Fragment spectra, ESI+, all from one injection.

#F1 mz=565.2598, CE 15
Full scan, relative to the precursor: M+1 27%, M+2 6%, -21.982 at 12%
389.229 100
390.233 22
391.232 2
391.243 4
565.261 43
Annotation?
Ion C27H42NaO11+, likely [M+Na]+ of C27H42O11; structure open. Likely class: Steroids and steroid derivatives. Observed at 373 s.
Peaks:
  565.261: precursor
  389.229: C21H34NaO5+
Ranked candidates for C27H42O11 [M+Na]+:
  Cortolone-3-glucuronide, CC12CC(OC3OC(C(=O)O)C(O)C(O)C3O)CCC1CCC1C2C(=O)CC2(C)C1CCC2(O)C(O)CO, p=21%
  CC12CCC(O)CC1CCC1C2C(O)CC2(C)C1CCC2(O)C(=O)COC1OC(C(=O)O)C(O)C(O)C1O, p=11%
  CC12CCC(OC3OC(C(=O)O)C(O)C(O)C3O)CC1CCC1C2C(O)CC2(C)C1CCC2(O)C(=O)CO, p=8%
  CC12CC(=O)C(OC3OC(C(=O)O)C(O)C(O)C3O)CC1CCC1C2C(O)CC2(C)C1CCC2(O)CCO, p=5%
  none of these, p=55%

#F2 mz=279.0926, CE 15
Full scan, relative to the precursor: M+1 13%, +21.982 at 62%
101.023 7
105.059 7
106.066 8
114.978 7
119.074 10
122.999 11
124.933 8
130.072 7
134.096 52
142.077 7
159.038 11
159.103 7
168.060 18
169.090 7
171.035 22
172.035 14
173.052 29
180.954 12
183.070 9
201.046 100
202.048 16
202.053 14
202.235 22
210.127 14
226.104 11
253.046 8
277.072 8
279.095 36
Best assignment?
[M+H]+ of C18H15OP: Triphenylphosphine oxide, O=P(c1ccccc1)(c1ccccc1)c1ccccc1. Likely class: Benzene and substituted derivatives. Observed at 598 s.
Peaks:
  279.095: precursor
  201.046: C12H10OP+ from *P(=O)(c1ccccc1)c1ccccc1
  122.999: C6H4OP+
Ranked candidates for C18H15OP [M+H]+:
  Triphenylphosphine oxide, O=P(c1ccccc1)(c1ccccc1)c1ccccc1, p=100%
  none of these, p=0%

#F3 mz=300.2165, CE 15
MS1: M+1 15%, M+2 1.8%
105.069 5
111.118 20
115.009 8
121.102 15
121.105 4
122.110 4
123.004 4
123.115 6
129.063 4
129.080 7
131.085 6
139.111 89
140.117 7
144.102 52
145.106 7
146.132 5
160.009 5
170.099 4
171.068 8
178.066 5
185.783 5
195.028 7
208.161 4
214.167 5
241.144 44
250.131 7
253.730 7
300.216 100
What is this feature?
The ion is C16H30NO4+. Likely class: Fatty Acyls. Observed at 376 s.
Peaks:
  300.216: precursor
  241.144: C13H21O4+
  144.102: C7H14NO2+
  139.111: C9H15O+
  131.085: C10H11+
  121.102: C9H13+
  111.118: C8H15+
  105.069: C8H9+

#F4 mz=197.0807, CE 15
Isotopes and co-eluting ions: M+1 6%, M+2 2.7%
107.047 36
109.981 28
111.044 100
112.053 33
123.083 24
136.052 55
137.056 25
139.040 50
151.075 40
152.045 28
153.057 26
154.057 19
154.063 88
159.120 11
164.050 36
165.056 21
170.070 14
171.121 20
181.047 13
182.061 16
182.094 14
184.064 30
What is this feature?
The ion is C10H13O4+. Observed at 253 s.
Peaks:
  165.056: C9H9O3+
  151.075: C9H11O2+
  139.040: C7H7O3+
  111.044: C6H7O2+
Ranked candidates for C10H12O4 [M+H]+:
  p-Benzoquinone, 2,5-dimethoxy-3,6-dimethyl-, COC1=C(C)C(=O)C(OC)=C(C)C1=O, p=8%
  2,6-dimethoxy-3,5-dimethylcyclohexa-2,5-diene-1,4-dione, COC1=C(C)C(=O)C(C)=C(OC)C1=O, p=6%
  4,5-dimethoxy-3,6-dimethylcyclohexa-3,5-diene-1,2-dione, COC1=C(C)C(=O)C(=O)C(C)=C1OC, p=5%
  Aurantiogliocladin, COC1=C(OC)C(=O)C(C)=C(C)C1=O, p=4%
  none of these, p=77%

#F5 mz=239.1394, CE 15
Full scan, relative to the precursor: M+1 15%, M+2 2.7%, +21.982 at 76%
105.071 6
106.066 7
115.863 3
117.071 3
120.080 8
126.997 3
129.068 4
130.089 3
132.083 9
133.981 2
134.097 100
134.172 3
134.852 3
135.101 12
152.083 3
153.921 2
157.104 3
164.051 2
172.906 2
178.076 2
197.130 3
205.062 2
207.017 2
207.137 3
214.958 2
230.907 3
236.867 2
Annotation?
Ion C12H19N2O3+, likely [M+H]+ of C12H18N2O3; structure open. Likely class: Carboxylic acids and derivatives. Observed at 257 s.
Peaks:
  134.097: C9H12N+
  120.080: C8H10N+
  106.066: C7H8N+
  105.071: C8H9+
Ranked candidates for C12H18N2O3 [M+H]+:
  CC(=O)NC(CCCCn1cccc1)C(=O)O (in silico), p=21%
  none of these, p=79%

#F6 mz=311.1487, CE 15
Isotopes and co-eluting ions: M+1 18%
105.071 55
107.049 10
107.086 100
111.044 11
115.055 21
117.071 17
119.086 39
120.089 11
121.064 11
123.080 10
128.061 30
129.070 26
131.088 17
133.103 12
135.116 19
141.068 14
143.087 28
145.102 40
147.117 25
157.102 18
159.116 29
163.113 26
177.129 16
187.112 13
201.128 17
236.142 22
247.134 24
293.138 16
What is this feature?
Ion C16H23O6+, likely [M+H]+ of C16H22O6; structure open. Observed at 269 s.
Peaks:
  293.138: C16H21O5+
  247.134: C15H19O3+
  201.128: C14H17O+
  187.112: C13H15O+
  163.113: C11H15O+
  159.116: C12H15+
  157.102: C12H13+
  147.117: C11H15+
  145.102: C11H13+
  143.087: C11H11+
  133.103: C10H13+
  129.070: C10H9+
  123.080: C8H11O+
  121.064: C8H9O+
  119.086: C9H11+
  117.071: C9H9+
  115.055: C9H7+
  111.044: C6H7O2+
  107.086: C8H11+
  107.049: C7H7O+
  105.071: C8H9+

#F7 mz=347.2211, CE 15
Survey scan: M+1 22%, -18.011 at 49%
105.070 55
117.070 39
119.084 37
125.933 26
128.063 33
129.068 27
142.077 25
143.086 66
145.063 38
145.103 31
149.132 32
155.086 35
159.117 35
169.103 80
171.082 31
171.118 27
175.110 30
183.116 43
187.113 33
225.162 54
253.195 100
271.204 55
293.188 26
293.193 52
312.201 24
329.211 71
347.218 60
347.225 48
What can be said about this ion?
The ion is C21H31O4+. Observed at 373 s.
Peaks:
  347.225: precursor
  329.211: C21H29O3+
  293.188: C21H25O+
  271.204: C19H27O+
  253.195: C19H25+
  225.162: C17H21+
  187.113: C13H15O+
  183.116: C14H15+
  171.118: C13H15+
  159.117: C12H15+
  155.086: C12H11+
  149.132: C11H17+
  143.086: C11H11+
  117.070: C9H9+
  105.070: C8H9+
Ranked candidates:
  Tetrahydrocortisone, CC12CCC(O)CC1CCC1C2C(=O)CC2(C)C1CCC2(O)C(=O)CO as [M+H-H2O]+, p=30%
  CC12CCCC=C1CCC1C2C(=O)CC2(C)C1CCC2(O)C(=O)CO as [M+H]+, p=22%
  CC12CCC(O)CC1=CCC1C2CCC2(C)C1CC1OC12C(=O)CO as [M+H]+, p=7%
  none of these, p=41%

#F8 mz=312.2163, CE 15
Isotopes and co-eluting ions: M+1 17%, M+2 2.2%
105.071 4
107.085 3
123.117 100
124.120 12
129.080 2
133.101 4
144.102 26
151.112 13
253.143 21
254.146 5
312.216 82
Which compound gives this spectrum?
The ion is C17H30NO4+. Observed at 369 s.
Peaks:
  312.216: precursor
  253.143: C14H21O4+
  151.112: C10H15O+
  144.102: C7H14NO2+
  133.101: C10H13+
  123.117: C9H15+
Ranked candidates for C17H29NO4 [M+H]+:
  CC(C)=CCCC(C)=CC(=O)OC(CC(=O)[O-])C[N+](C)(C)C, p=23%
  none of these, p=77%

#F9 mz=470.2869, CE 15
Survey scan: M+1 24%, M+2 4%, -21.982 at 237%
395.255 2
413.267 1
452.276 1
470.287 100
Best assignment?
Ion C26H41NNaO5+, likely [M+Na]+ of C26H41NO5; structure open. Likely class: Steroids and steroid derivatives. Observed at 438 s.
Peaks:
  470.287: precursor
  452.276: C26H39NNaO4+
  395.255: C24H36NaO3+
Ranked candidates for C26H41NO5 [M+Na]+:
  CC(CCC(=O)NCC(=O)O)C1CCC2C3CCC4CC(=O)CCC4(C)C3CC(O)C12C (in silico), p=14%
  none of these, p=86%

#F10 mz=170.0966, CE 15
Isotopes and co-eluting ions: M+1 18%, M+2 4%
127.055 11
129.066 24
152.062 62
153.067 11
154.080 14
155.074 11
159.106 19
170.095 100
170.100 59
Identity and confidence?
The ion is C12H12N+. Observed at 574 s.
Peaks:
  170.095: precursor
  127.055: C10H7+

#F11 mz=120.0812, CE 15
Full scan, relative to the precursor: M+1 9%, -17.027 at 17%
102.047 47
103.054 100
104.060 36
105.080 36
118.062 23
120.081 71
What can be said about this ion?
The ion is C8H10N+. Observed at 100 s.
Peaks:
  120.081: precursor
  103.054: C8H7+

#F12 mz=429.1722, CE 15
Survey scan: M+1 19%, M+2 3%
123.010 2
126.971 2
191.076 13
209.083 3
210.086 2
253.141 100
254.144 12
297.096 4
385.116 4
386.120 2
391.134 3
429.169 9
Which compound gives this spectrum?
The ion is C18H30NaO10+. Observed at 272 s.
Peaks:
  429.169: precursor
  253.141: C12H22NaO4+

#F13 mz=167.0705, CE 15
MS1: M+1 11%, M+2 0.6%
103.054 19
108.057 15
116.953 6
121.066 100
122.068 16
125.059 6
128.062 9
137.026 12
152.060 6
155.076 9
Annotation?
Ion C9H11O3+, likely [M+H]+ of C9H10O3; structure open. Observed at 297 s.
Peaks:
  125.059: C7H9O2+
  121.066: C8H9O+
  103.054: C8H7+
Ranked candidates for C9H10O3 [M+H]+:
  3-Methoxyphenylacetic acid, COc1cccc(CC(=O)O)c1, p=21%
  none of these, p=79%

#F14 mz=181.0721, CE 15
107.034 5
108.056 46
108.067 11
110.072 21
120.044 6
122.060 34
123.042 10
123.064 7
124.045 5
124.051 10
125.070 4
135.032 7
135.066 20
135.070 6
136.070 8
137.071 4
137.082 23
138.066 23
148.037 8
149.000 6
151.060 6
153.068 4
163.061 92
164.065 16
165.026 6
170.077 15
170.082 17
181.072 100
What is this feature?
Ion C7H9N4O2+, likely [M+H]+ of C7H8N4O2; structure open. Observed at 111 s.
Peaks:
  181.072: precursor
  163.061: C7H7N4O+
  151.060: C6H7N4O+
  138.066: C6H8N3O+
  137.082: C6H9N4+
  135.066: C6H7N4+
  125.070: C6H9N2O+
  124.051: C5H6N3O+
  110.072: C5H8N3+
  108.056: C5H6N3+
Ranked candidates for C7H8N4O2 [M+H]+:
  Theobromine, Cn1cnc2c1c(=O)[nH]c(=O)n2C, p=22%
  none of these, p=78%

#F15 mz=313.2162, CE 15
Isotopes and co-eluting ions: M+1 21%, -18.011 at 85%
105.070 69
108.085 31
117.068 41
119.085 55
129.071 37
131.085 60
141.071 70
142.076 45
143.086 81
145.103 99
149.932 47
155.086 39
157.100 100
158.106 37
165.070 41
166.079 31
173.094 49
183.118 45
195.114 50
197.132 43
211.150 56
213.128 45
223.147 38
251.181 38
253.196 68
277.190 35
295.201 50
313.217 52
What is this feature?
The ion is C21H29O2+. Likely class: Steroids and steroid derivatives. Observed at 361 s.
Peaks:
  313.217: precursor
  253.196: C19H25+
  251.181: C19H23+
  223.147: C17H19+
  213.128: C15H17O+
  211.150: C16H19+
  197.132: C15H17+
  183.118: C14H15+
  165.070: C13H9+
  157.100: C12H13+
  155.086: C12H11+
  143.086: C11H11+
  141.071: C11H9+
  131.085: C10H11+
  129.071: C10H9+
  119.085: C9H11+
  105.070: C8H9+

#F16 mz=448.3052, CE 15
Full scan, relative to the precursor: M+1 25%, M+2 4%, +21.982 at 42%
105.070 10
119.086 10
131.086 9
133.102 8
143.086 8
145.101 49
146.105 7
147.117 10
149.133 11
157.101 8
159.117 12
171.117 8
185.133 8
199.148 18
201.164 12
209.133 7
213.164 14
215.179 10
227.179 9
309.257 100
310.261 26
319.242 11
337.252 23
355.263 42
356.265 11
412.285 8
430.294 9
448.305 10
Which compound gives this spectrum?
The ion is C26H42NO5+. Likely class: Steroids and steroid derivatives. Observed at 438 s.
Peaks:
  448.305: precursor
  430.294: C26H40NO4+
  412.285: C26H38NO3+
  355.263: C24H35O2+
  337.252: C24H33O+
  319.242: C24H31+
  309.257: C23H33+
  227.179: C17H23+
  215.179: C16H23+
  213.164: C16H21+
  209.133: C16H17+
  201.164: C15H21+
  199.148: C15H19+
  185.133: C14H17+
  171.117: C13H15+
  159.117: C12H15+
  157.101: C12H13+
  149.133: C11H17+
  147.117: C11H15+
  145.101: C11H13+
  143.086: C11H11+
  133.102: C10H13+
  131.086: C10H11+
  119.086: C9H11+
  105.070: C8H9+

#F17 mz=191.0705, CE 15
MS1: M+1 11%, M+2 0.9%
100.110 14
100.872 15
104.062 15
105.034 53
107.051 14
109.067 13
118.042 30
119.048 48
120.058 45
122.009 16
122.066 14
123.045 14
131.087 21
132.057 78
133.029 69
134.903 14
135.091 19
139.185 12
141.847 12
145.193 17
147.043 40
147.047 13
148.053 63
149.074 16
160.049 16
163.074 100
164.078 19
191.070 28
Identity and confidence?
The ion is C11H11O3+. Observed at 196 s.
Peaks:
  191.070: precursor
  163.074: C10H11O2+
  133.029: C8H5O2+
  123.045: C7H7O2+
  119.048: C8H7O+
  107.051: C7H7O+
  105.034: C7H5O+

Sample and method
MS platform: Waters SYNAPT G2-S
